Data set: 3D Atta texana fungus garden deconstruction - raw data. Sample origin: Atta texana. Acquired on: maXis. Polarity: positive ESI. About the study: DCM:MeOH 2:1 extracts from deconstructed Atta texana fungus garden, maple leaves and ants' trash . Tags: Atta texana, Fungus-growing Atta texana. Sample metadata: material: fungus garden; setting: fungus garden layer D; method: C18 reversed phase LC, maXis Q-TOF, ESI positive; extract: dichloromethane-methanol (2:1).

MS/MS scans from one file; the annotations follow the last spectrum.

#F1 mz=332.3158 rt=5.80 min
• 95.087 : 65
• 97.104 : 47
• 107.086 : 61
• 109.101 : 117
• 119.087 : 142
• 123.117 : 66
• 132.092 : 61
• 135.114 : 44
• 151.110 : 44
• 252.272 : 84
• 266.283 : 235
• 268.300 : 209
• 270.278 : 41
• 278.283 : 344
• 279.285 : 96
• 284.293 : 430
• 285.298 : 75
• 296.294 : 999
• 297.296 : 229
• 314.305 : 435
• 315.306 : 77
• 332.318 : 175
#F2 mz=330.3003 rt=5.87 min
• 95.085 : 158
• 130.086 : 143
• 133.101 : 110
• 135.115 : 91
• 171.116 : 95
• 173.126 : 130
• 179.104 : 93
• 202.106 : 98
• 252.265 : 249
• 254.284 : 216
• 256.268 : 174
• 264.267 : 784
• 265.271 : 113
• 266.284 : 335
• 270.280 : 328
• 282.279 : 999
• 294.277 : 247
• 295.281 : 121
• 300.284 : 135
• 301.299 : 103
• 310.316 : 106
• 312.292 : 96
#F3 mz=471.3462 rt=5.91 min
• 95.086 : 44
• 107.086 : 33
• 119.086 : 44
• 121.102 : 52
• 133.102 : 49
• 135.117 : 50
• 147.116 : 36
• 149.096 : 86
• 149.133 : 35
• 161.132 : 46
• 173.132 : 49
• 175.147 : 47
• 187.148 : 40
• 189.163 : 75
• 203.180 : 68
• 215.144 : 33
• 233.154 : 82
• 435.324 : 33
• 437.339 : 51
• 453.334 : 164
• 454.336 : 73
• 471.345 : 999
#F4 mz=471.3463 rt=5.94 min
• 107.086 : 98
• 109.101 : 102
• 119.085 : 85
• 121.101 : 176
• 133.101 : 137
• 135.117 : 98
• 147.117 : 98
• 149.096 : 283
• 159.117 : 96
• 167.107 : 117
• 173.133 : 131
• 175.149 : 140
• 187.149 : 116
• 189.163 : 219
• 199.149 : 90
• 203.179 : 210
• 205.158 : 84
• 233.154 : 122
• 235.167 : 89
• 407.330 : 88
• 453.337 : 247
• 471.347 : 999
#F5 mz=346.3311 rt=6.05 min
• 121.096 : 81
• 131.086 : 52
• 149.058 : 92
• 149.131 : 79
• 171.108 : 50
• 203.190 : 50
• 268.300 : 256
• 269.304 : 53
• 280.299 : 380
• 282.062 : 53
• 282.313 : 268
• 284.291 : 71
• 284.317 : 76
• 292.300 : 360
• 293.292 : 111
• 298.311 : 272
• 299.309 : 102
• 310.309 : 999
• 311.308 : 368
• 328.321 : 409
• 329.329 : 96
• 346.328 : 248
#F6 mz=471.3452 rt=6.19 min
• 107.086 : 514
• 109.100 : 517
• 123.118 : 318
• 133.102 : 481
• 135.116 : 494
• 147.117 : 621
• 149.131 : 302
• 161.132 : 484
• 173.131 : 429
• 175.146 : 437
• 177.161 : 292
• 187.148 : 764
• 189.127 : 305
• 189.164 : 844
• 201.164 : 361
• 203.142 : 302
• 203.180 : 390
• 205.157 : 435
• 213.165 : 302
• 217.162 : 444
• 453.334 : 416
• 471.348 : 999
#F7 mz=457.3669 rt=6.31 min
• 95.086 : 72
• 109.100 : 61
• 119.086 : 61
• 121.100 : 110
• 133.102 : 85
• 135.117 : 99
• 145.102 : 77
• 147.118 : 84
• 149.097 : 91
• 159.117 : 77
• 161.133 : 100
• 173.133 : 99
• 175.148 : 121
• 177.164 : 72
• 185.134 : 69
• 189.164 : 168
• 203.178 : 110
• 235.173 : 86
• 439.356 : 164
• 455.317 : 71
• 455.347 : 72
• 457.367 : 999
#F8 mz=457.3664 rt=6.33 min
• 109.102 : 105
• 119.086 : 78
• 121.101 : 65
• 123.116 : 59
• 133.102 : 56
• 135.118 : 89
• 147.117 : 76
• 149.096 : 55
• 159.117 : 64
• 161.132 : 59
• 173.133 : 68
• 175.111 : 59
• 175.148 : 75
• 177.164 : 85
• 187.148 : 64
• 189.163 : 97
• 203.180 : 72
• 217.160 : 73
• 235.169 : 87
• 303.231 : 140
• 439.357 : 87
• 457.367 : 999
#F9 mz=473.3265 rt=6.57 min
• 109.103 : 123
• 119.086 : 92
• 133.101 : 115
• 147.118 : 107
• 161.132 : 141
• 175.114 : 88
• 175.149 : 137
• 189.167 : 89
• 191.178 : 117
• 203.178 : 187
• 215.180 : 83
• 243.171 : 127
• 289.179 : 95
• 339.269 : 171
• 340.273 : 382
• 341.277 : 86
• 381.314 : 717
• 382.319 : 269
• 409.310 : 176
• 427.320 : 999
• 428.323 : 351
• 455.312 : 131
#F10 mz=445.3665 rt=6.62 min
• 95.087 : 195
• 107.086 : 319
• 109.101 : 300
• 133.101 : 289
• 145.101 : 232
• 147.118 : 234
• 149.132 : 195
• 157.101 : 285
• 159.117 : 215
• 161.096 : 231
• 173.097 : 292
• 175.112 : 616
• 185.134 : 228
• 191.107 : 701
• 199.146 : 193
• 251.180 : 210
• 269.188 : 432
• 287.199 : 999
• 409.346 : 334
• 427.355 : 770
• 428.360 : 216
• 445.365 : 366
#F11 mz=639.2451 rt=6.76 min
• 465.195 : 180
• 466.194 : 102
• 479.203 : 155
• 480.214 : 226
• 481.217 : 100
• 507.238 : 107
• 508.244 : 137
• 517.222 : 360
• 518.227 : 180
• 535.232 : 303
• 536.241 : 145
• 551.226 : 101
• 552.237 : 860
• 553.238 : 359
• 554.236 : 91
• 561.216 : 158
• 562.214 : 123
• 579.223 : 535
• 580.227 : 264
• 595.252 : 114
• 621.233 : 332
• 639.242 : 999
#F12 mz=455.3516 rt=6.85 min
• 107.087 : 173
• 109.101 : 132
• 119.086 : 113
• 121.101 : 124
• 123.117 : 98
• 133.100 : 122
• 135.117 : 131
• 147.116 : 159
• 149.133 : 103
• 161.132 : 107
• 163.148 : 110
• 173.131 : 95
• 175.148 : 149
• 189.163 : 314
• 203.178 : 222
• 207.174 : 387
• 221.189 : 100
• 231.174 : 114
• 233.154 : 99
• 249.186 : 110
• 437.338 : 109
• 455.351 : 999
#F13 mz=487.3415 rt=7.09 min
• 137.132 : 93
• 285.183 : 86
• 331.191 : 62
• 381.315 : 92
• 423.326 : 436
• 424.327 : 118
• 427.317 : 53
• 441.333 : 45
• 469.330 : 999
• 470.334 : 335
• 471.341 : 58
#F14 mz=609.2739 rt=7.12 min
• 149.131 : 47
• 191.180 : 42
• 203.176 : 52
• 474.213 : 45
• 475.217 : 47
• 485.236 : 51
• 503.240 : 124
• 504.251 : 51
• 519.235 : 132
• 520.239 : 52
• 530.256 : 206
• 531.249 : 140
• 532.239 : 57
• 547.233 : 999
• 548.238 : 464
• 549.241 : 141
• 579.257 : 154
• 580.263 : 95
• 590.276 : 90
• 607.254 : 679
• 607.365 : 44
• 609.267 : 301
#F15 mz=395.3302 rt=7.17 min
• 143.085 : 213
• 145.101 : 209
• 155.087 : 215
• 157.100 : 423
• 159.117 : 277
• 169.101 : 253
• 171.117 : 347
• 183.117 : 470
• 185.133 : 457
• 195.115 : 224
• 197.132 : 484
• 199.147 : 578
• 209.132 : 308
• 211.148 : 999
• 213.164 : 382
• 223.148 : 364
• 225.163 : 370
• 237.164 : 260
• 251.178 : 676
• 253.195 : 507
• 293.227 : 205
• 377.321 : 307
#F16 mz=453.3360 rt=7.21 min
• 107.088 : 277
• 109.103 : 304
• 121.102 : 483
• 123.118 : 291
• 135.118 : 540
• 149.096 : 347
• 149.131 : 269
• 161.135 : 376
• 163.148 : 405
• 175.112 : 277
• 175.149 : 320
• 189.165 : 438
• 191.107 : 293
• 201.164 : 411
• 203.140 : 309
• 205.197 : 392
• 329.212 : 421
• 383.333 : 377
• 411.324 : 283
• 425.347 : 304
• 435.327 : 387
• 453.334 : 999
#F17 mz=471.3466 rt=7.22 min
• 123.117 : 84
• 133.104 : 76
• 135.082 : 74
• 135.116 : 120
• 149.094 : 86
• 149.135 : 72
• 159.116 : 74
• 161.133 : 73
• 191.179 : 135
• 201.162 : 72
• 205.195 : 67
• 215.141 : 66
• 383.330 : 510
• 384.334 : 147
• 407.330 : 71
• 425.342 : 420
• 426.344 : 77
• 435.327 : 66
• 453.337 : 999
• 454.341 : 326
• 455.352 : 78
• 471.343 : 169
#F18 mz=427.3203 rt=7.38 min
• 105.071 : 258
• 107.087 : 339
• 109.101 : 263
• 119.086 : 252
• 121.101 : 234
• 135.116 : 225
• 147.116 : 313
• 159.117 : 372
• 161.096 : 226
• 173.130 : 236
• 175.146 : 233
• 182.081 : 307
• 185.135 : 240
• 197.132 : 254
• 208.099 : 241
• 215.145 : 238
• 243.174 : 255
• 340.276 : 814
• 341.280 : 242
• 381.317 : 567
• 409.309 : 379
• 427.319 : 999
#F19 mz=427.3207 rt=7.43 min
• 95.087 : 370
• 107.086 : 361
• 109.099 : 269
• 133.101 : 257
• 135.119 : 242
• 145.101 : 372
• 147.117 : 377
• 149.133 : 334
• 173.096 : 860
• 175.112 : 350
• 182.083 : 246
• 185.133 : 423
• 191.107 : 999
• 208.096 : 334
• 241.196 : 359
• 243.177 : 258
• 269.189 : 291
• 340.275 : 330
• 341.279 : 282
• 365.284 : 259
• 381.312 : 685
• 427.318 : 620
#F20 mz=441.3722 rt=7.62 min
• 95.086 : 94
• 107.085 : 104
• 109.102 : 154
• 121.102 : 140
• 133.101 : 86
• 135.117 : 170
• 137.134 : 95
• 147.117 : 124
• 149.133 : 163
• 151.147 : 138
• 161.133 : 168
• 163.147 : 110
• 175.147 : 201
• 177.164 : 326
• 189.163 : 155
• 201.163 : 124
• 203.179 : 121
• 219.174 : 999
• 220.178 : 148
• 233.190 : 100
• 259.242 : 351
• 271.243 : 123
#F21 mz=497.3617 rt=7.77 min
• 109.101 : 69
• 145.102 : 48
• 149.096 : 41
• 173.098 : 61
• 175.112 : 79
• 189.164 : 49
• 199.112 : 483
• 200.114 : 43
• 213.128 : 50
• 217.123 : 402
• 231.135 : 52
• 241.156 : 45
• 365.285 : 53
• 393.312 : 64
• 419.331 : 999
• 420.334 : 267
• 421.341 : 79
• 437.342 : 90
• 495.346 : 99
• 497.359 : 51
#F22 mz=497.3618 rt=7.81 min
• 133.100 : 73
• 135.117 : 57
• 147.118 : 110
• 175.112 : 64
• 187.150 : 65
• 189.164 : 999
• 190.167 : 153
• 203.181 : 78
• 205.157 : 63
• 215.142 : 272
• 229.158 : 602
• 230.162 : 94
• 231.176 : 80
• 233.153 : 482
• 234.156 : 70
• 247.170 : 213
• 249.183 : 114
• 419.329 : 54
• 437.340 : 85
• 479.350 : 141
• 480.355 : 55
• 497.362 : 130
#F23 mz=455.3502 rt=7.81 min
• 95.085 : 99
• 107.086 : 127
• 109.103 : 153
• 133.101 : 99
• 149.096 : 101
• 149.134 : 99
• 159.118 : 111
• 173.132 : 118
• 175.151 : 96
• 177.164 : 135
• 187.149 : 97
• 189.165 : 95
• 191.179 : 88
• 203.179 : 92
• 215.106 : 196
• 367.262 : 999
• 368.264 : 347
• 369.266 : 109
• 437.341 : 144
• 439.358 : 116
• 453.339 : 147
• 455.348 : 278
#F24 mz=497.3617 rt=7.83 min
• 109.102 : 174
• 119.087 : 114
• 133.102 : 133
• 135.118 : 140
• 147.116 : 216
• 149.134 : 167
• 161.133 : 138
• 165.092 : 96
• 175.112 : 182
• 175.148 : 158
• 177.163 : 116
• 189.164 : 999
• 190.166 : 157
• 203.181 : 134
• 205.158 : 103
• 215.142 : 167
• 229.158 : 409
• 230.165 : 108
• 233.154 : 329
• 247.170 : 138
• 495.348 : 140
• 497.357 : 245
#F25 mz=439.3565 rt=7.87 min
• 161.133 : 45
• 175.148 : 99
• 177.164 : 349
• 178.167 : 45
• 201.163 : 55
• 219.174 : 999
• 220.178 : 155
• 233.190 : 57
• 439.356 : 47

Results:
F1 (332.3158): Likely formula C19H41NO3 ([M+H]+, ion C19H42NO3+). Confidence 0.97.
Peak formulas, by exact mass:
  107.086: C8H11+
  109.101: C8H13+
  123.117: C9H15+
  266.283: C18H36N+
  268.300: C18H38N+
  270.278: C17H36NO+
  278.283: C19H36N+
  296.294: C19H38NO+
  314.305: C19H40NO2+
  332.318: C19H42NO3+ (precursor)
F2 (330.3003): Composition C19H40NO3+; not identified further. Confidence 0.99.
Peak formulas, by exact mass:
  95.085: C7H11+
  130.086: C6H12NO2+
  254.284: C17H36N+
  264.267: C18H34N+
  266.284: C18H36N+
  270.280: C17H36NO+
  282.279: C18H36NO+
F3 (471.3462): Likely formula C30H46O4 ([M+H]+, ion C30H47O4+). Confidence 0.76.
Candidates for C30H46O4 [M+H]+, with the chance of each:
  enoxolone, CC1(C(=O)O)CCC2(C)CCC3(C)C(=CC(=O)C4C5(C)CCC(O)C(C)(C)C5CCC43C)C2C1: 0.15
  C=C(C)C1CCC2(C(=O)O)CCC3(C)C(CCC4C5(C)CCC(=O)C(C)(C)C5C(O)CC43C)C12: 0.14
  11-Keto-beta-boswellic acid, CC1CCC2(C)CCC3(C)C(=CC(=O)C4C5(C)CCC(O)C(C)(C(=O)O)C5CCC43C)C2C1C: 0.06
  not listed: 0.65
Peak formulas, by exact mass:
  95.086: C7H11+
  107.086: C8H11+
  119.086: C9H11+
  149.096: C10H13O+
  149.133: C11H17+
  161.132: C12H17+
  173.132: C13H17+
  175.147: C13H19+
  187.148: C14H19+
  189.163: C14H21+
  203.180: C15H23+
  215.144: C15H19O+
  233.154: C15H21O2+
  435.324: C30H43O2+
  453.334: C30H45O3+
  471.345: C30H47O4+ (precursor)
F4 (471.3463): Likely formula C30H46O4 ([M+H]+, ion C30H47O4+). Confidence 0.76.
Candidates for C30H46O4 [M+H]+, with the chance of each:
  enoxolone, CC1(C(=O)O)CCC2(C)CCC3(C)C(=CC(=O)C4C5(C)CCC(O)C(C)(C)C5CCC43C)C2C1: 0.15
  C=C(C)C1CCC2(C(=O)O)CCC3(C)C(CCC4C5(C)CCC(=O)C(C)(C)C5C(O)CC43C)C12: 0.14
  11-Keto-beta-boswellic acid, CC1CCC2(C)CCC3(C)C(=CC(=O)C4C5(C)CCC(O)C(C)(C(=O)O)C5CCC43C)C2C1C: 0.06
  not listed: 0.65
Peak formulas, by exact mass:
  107.086: C8H11+
  109.101: C8H13+
  119.085: C9H11+
  149.096: C10H13O+
  159.117: C12H15+
  167.107: C10H15O2+
  173.133: C13H17+
  175.149: C13H19+
  189.163: C14H21+
  203.179: C15H23+
  205.158: C14H21O+
  233.154: C15H21O2+
  407.330: C29H43O+
  453.337: C30H45O3+
  471.347: C30H47O4+ (precursor)
F5 (346.3311): Likely formula C20H43NO3 ([M+H]+, ion C20H44NO3+).
Peak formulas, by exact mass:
  268.300: C18H38N+
  280.299: C19H38N+
  292.300: C20H38N+
  298.311: C19H40NO+
  310.309: C20H40NO+
  328.321: C20H42NO2+
  346.328: C20H44NO3+ (precursor)
F6 (471.3452): Composition C30H47O4+; not identified further. Confidence 1.00.
Peak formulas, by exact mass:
  109.100: C8H13+
  161.132: C12H17+
  173.131: C13H17+
  187.148: C14H19+
  189.127: C13H17O+
  189.164: C14H21+
  201.164: C15H21+
  203.142: C14H19O+
  203.180: C15H23+
  205.157: C14H21O+
  453.334: C30H45O3+
  471.348: C30H47O4+ (precursor)
F7 (457.3669): Likely formula C30H48O3 ([M+H]+, ion C30H49O3+). Likely class: Prenol lipids.
Peak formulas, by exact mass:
  95.086: C7H11+
  119.086: C9H11+
  149.097: C10H13O+
  159.117: C12H15+
  161.133: C12H17+
  173.133: C13H17+
  175.148: C13H19+
  177.164: C13H21+
  189.164: C14H21+
  439.356: C30H47O2+
  457.367: C30H49O3+ (precursor)
F8 (457.3664): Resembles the [M+H]+ spectrum of 22-Hydoxy-2-hopen-1-one (CC(C)(O)C1CCC2(C)C1CCC1(C)C2CCC2C3(C)C(=O)C=CC(C)(C)C3CCC21C, m/z 441.3727); the precursor differs by +O. Likely C30H48O3, observed as [M+H]+. The formula is firmer than the structure.
Peak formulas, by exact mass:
  109.102: C8H13+
  119.086: C9H11+
  149.096: C10H13O+
  159.117: C12H15+
  161.132: C12H17+
  173.133: C13H17+
  175.111: C12H15O+
  175.148: C13H19+
  177.164: C13H21+
  187.148: C14H19+
  189.163: C14H21+
  217.160: C15H21O+
  235.169: C15H23O2+
  439.357: C30H47O2+
  457.367: C30H49O3+ (precursor)
F9 (473.3265): Likely formula C29H44O5 ([M+H]+, ion C29H45O5+). Confidence 0.96.
Peak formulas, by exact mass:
  119.086: C9H11+
  161.132: C12H17+
  215.180: C16H23+
  289.179: C18H25O3+
  339.269: C24H35O+
  381.314: C27H41O+
  409.310: C28H41O2+
  427.320: C28H43O3+
F10 (445.3665): Composition C29H49O3+; not identified further. Confidence 1.00.
Peak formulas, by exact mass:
  109.101: C8H13+
  149.132: C11H17+
  157.101: C12H13+
  159.117: C12H15+
  161.096: C11H13O+
  175.112: C12H15O+
  191.107: C12H15O2+
  287.199: C19H27O2+
  409.346: C29H45O+
  427.355: C29H47O2+
  445.365: C29H49O3+ (precursor)
F11 (639.2451): Likely formula C35H34N4O8 ([M+H]+, ion C35H35N4O8+). Likely class: Tetrapyrroles and derivatives. Confidence 0.96.
Peak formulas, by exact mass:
  465.195: C33H25N2O+
  479.203: C26H29N3O6+•
  518.227: C29H32N3O6+
  552.237: C34H34NO6+
  579.223: C33H31N4O6+
  595.252: C34H35N4O6+
  621.233: C35H33N4O7+
  639.242: C35H35N4O8+ (precursor)
F12 (455.3516): Likely formula C30H46O3 ([M+H]+, ion C30H47O3+). Likely class: Prenol lipids. Confidence 0.97.
Peak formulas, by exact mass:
  109.101: C8H13+
  123.117: C9H15+
  149.133: C11H17+
  161.132: C12H17+
  163.148: C12H19+
  175.148: C13H19+
  189.163: C14H21+
  207.174: C14H23O+
  221.189: C15H25O+
  231.174: C16H23O+
  233.154: C15H21O2+
  249.186: C16H25O2+
  455.351: C30H47O3+ (precursor)
F13 (487.3415): Likely formula C30H46O5 ([M+H]+, ion C30H47O5+).
Peak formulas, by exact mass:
  137.132: C10H17+
  331.191: C20H27O4+
  381.315: C27H41O+
  423.326: C29H43O2+
  469.330: C30H45O4+
F14 (609.2739): Unassigned.
F15 (395.3302): Composition C28H43O+; not identified further. Likely class: Steroids and steroid derivatives. Confidence 1.00.
Candidates, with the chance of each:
  Cerevisterol, CC(C)C(C)C=CC(C)C1CCC2C3=CC(O)C4(O)CC(O)CCC4(C)C3CCC21C as [M+H-2H2O]+: 0.16
  ergosta-5,7,22,24(28)-tetraen-3beta-ol, C=C(C=CC(C)C1CCC2C3=CC=C4CC(O)CCC4(C)C3CCC21C)C(C)C as [M+H]+: 0.14
  2beta,3beta,12alpha-trihydroxyergosta-7,22-diene, CC(C)C(C)C=CC(C)C1CCC2C3=CCC4CC(O)C(O)CC4(C)C3CC(O)C21C as [M+H-2H2O]+: 0.06
  not listed: 0.64
Peak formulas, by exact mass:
  143.085: C11H11+
  157.100: C12H13+
  159.117: C12H15+
  169.101: C13H13+
  171.117: C13H15+
  183.117: C14H15+
  185.133: C14H17+
  197.132: C15H17+
  199.147: C15H19+
  209.132: C16H17+
  211.148: C16H19+
  213.164: C16H21+
  223.148: C17H19+
  225.163: C17H21+
  237.164: C18H21+
  251.178: C19H23+
  253.195: C19H25+
  293.227: C22H29+
  377.321: C28H41+
F16 (453.3360): Composition C30H45O3+; not identified further.
Peak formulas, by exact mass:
  149.096: C10H13O+
  163.148: C12H19+
  175.112: C12H15O+
  175.149: C13H19+
  191.107: C12H15O2+
  201.164: C15H21+
  329.212: C21H29O3+
  383.333: C27H43O+
  411.324: C28H43O2+
  435.327: C30H43O2+
F17 (471.3466): Composition C30H47O4+; not identified further. Confidence 0.99.
Peak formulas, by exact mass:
  123.117: C9H15+
  159.116: C12H15+
  161.133: C12H17+
  191.179: C14H23+
  205.195: C15H25+
  383.330: C27H43O+
  407.330: C29H43O+
  425.342: C29H45O2+
  435.327: C30H43O2+
  453.337: C30H45O3+
  471.343: C30H47O4+ (precursor)
F18 (427.3203): Composition C28H43O3+; not identified further.
Peak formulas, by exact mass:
  109.101: C8H13+
  119.086: C9H11+
  159.117: C12H15+
  161.096: C11H13O+
  197.132: C15H17+
  243.174: C17H23O+
  340.276: C24H36O+•
  409.309: C28H41O2+
  427.319: C28H43O3+ (precursor)
F19 (427.3207): Composition C28H43O3+; not identified further. Confidence 1.00.
Peak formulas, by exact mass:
  149.133: C11H17+
  173.096: C12H13O+
  175.112: C12H15O+
  185.133: C14H17+
  191.107: C12H15O2+
  241.196: C18H25+
  269.189: C19H25O+
  340.275: C24H36O+•
  365.284: C26H37O+
  427.318: C28H43O3+ (precursor)
F20 (441.3722): Likely formula C30H48O2 ([M+H]+, ion C30H49O2+).
Peak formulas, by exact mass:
  95.086: C7H11+
  107.085: C8H11+
  109.102: C8H13+
  149.133: C11H17+
  151.147: C11H19+
  161.133: C12H17+
  175.147: C13H19+
  177.164: C13H21+
  189.163: C14H21+
  201.163: C15H21+
  203.179: C15H23+
  219.174: C15H23O+
  233.190: C16H25O+
  259.242: C19H31+
  271.243: C20H31+
F21 (497.3617): Composition C32H49O4+; not identified further.
Peak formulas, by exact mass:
  109.101: C8H13+
  149.096: C10H13O+
  175.112: C12H15O+
  189.164: C14H21+
  199.112: C14H15O+
  217.123: C14H17O2+
  365.285: C26H37O+
  419.331: C30H43O+
  437.342: C30H45O2+
  497.359: C32H49O4+ (precursor)
F22 (497.3618): Composition C32H49O4+; not identified further. Confidence 1.00.
Peak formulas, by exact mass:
  175.112: C12H15O+
  189.164: C14H21+
  215.142: C15H19O+
  229.158: C16H21O+
  233.153: C15H21O2+
  247.170: C16H23O2+
  419.329: C30H43O+
  437.340: C30H45O2+
  479.350: C32H47O3+
  497.362: C32H49O4+ (precursor)
F23 (455.3502): Composition C30H47O3+; not identified further. Likely class: Prenol lipids. Confidence 0.98.
Peak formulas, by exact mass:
  95.085: C7H11+
  107.086: C8H11+
  149.096: C10H13O+
  173.132: C13H17+
  177.164: C13H21+
  191.179: C14H23+
  203.179: C15H23+
  215.106: C14H15O2+
  367.262: C25H35O2+
  437.341: C30H45O2+
  455.348: C30H47O3+ (precursor)
F24 (497.3617): Composition C32H49O4+; not identified further. Confidence 1.00.
Peak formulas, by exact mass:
  161.133: C12H17+
  175.112: C12H15O+
  175.148: C13H19+
  177.163: C13H21+
  189.164: C14H21+
  205.158: C14H21O+
  215.142: C15H19O+
  229.158: C16H21O+
  230.165: C16H22O+•
  233.154: C15H21O2+
  497.357: C32H49O4+ (precursor)
F25 (439.3565): Composition C30H47O2+; not identified further. Likely class: Prenol lipids. Confidence 1.00.
Peak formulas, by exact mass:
  161.133: C12H17+
  175.148: C13H19+
  177.164: C13H21+
  201.163: C15H21+
  219.174: C15H23O+
  233.190: C16H25O+
  439.356: C30H47O2+ (precursor)
